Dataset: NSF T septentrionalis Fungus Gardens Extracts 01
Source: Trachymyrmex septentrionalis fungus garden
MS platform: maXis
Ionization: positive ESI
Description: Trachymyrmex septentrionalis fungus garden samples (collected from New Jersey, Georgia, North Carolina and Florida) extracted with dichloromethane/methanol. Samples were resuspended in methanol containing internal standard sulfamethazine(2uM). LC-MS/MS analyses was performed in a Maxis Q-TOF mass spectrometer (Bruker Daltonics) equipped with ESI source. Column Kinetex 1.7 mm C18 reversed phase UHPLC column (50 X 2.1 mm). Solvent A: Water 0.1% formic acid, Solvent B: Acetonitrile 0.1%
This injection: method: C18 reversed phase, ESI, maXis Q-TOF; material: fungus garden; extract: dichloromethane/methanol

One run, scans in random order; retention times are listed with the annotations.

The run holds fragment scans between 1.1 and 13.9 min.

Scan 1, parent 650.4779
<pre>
[190.1254,0.29]
[193.1951,0.13] <C14H25+>
[201.1289,0.12]
[206.0985,0.14]
[211.2041,0.08]
[225.2240,0.19]
[245.1128,0.11]
[254.2520,0.09]
[258.1432,0.11]
[286.1457,0.35]
[295.2003,0.09]
[304.1555,0.11] <C17H22NO4+>
[322.1630,0.18]
[331.1340,0.09]
[332.2194,0.09]
[338.2472,0.08] <C23H32NO+>
[351.3000,0.23]
[352.2807,0.10]
[353.3398,0.07] <C23H45O2+>
[360.2184,0.20]
[369.3131,0.09]
[378.2296,0.40]
[379.2304,0.11]
[398.3444,0.11]
[406.2261,0.15]
[434.2901,0.09]
[509.4558,1.00] <C32H61O4+>
[510.4612,0.63]
</pre>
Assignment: PE 29:0, C34H68NO8P, [M+H]+; phosphatidylethanolamine by its class-specific fragments. It comes off at 10.1 min.

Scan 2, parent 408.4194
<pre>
[206.1026,0.02]
[256.2645,0.10]
[284.2944,0.30] <C18H38NO+>
[326.3419,1.00] <C21H44NO+ (loss of C6H10)>
[327.3460,0.20]
[328.3490,0.03]
[408.4192,0.25] <precursor>
</pre>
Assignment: C27H54NO+; most likely C27H53NO as [M+H]+. No structure assigned. Likely class: Fatty Acyls. It comes off at 10.5 min.

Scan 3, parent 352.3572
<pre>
[199.9650,0.03]
[270.2792,1.00] <C17H36NO+ (loss of C6H10)>
[271.2822,0.20]
[352.3573,0.16] <precursor>
</pre>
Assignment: C23H46NO+; most likely C23H45NO as [M+H]+. No structure assigned. It comes off at 9.3 min.
Possible structures for C23H45NO [M+H]+ (probability): N-cyclohexylheptadecanamide, CCCCCCCCCCCCCCCCC(=O)NC1CCCCC1, p=0.25; CCCCCCCCCCCCCCCC(=O)N(C)C1CCCCC1 (in silico), p=0.04; none of these, p=0.71

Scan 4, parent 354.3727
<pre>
[270.2794,0.04] <C17H36NO+ (loss of C6H12)>
[271.2825,0.01]
[284.2944,0.38] <C18H38NO+ (loss of C5H10)>
[285.2995,0.07]
[354.3732,1.00] <precursor>
</pre>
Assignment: C23H48NO+; most likely C23H47NO as [M+H]+. No structure assigned. It comes off at 9.6 min.

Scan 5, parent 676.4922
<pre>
[177.0876,0.06]
[193.1165,0.05]
[225.2222,0.07]
[233.1252,0.04]
[263.2342,0.04]
[265.1807,0.08] <C16H25O3+>
[279.1298,0.09]
[280.2591,0.04]
[335.1982,0.05] <C16H32O5P+>
[359.3080,0.04]
[377.3182,0.05] <C21H46O3P+>
[378.2986,0.08] <C23H40NO3+>
[391.2614,0.22] <C20H40O5P+>
[395.3294,0.06] <C21H48O4P+>
[397.3397,0.04]
[409.2776,0.05]
[431.1409,0.04]
[453.2141,0.04]
[465.3341,0.14] <C24H50O6P+>
[535.4719,1.00] <C34H63O4+>
[536.4764,0.36]
[557.2842,0.05]
[563.5120,0.04]
[575.4995,0.05]
[576.5031,0.05]
[577.5161,0.09]
[595.4619,0.09]
[661.3419,0.06]
</pre>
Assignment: PE 31:1, C36H70NO8P, [M+H]+; phosphatidylethanolamine by its class-specific fragments. It comes off at 10.1 min.

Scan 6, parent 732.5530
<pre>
[239.2347,0.04]
[279.2721,0.03]
[282.2802,0.02]
[313.2732,0.04]
[364.3578,0.07] <C24H46NO+>
[365.3610,0.06]
[366.3695,0.02]
[393.2997,0.03]
[563.5021,0.09] <C36H67O4+>
[564.5108,0.03]
[577.5215,0.02]
[589.5220,0.08]
[590.5225,0.05]
[591.4424,0.03]
[591.5350,1.00] <C38H71O4+>
[592.5374,0.45]
[593.5407,0.11]
</pre>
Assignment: phosphatidylethanolamine; PE 35:1; C40H78NO8P; [M+H]+. It comes off at 9.3 min.

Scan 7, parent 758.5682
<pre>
[184.0753,0.08] <C12H10NO+>
[195.0032,0.20]
[247.2417,0.05] <C18H31+>
[265.2557,0.06]
[271.1812,0.03]
[322.3163,0.03]
[339.2881,0.04]
[422.3744,0.03]
[472.4552,0.08]
[563.4989,0.10]
[564.5103,0.03]
[589.5140,0.05]
[590.5173,0.04]
[592.2365,0.14]
[592.5320,0.05] <C37H70NO4+>
[593.2617,0.03]
[598.4854,0.03]
[603.5332,0.34] <C39H71O4+>
[604.5342,0.08]
[605.5344,0.03]
[613.5090,0.06]
[617.5471,1.00] <C40H73O4+>
[618.5534,0.34]
[619.5512,0.09]
[713.4843,0.05]
[755.5486,0.05]
[756.5046,0.06]
[756.5584,0.03]
</pre>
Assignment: Composition C42H81NO8P+; not identified further. Likely class: Glycerophospholipids. It comes off at 10.5 min.

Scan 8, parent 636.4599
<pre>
[183.1722,0.06]
[211.2026,0.03]
[213.2245,0.03]
[221.2216,0.03]
[223.1544,0.03]
[225.2127,0.05]
[237.0912,0.03]
[251.1353,0.03]
[269.1494,0.04]
[285.2395,0.08]
[298.2804,0.03]
[302.0899,0.03]
[313.2751,0.05]
[339.3214,0.08]
[381.2763,0.06] <C19H42O5P+>
[394.1689,0.03]
[465.2672,0.03]
[465.3393,0.05]
[493.4240,0.03]
[495.4397,1.00] <C31H59O4+>
[496.4430,0.49]
[497.4425,0.09]
[521.3150,0.03]
[575.4046,0.04]
[633.4635,0.18]
[633.5369,0.04]
[634.4764,0.18]
[634.6029,0.04]
</pre>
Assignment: Level 3: PE 28:0 | C33H66NO8P | [M+H]+. It comes off at 9.6 min.

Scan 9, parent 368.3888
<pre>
[199.9669,0.01]
[256.2626,0.02] <C16H34NO+>
[257.2675,0.01]
[284.2957,0.14] <C18H38NO+ (loss of C6H12)>
[285.2997,0.03]
[286.3094,0.01]
[312.3258,0.17] <C20H42NO+ (loss of C4H8)>
[313.3300,0.04]
[314.3325,0.01]
[366.3736,0.07]
[368.3887,1.00] <precursor>
</pre>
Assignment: C24H50NO+; most likely C24H49NO as [M+H]+. No structure assigned. Likely class: Fatty Acyls. It comes off at 10.2 min.

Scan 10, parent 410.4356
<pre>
[206.0990,0.04]
[284.2944,1.00] <C18H38NO+>
[285.2963,0.24]
[326.3407,0.11] <C21H44NO+ (loss of C6H12)>
[408.4264,0.03]
</pre>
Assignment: C27H56NO+; most likely C27H55NO as [M+H]+. No structure assigned. Likely class: Fatty Acyls. It comes off at 10.5 min.
Possible structures for C27H55NO [M+H]+ (probability): N-nonyloctadecanamide, CCCCCCCCCCCCCCCCCC(=O)NCCCCCCCCC, p=0.14; N-(7-methyloctyl)octadecanamide, CCCCCCCCCCCCCCCCCC(=O)NCCCCCCC(C)C, p=0.04; none of these, p=0.82

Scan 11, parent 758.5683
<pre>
[195.0021,0.06]
[256.2659,0.02]
[265.2537,0.08]
[279.2691,0.03]
[299.0604,0.04]
[308.2943,0.03]
[322.3128,0.03]
[339.2922,0.03]
[353.3100,0.06]
[359.0264,0.04]
[563.5000,0.03]
[589.5219,0.04]
[590.5183,0.02]
[597.4852,0.02]
[603.5334,0.54] <C39H71O4+>
[604.5371,0.18]
[605.5388,0.05]
[615.5251,0.03]
[617.5493,1.00] <C40H73O4+>
[618.5527,0.37]
[619.4597,0.03]
[619.5589,0.15]
</pre>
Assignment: [M+H]+ of PE 37:2, C42H80NO8P (rule-based lipid annotation). It comes off at 10.0 min.
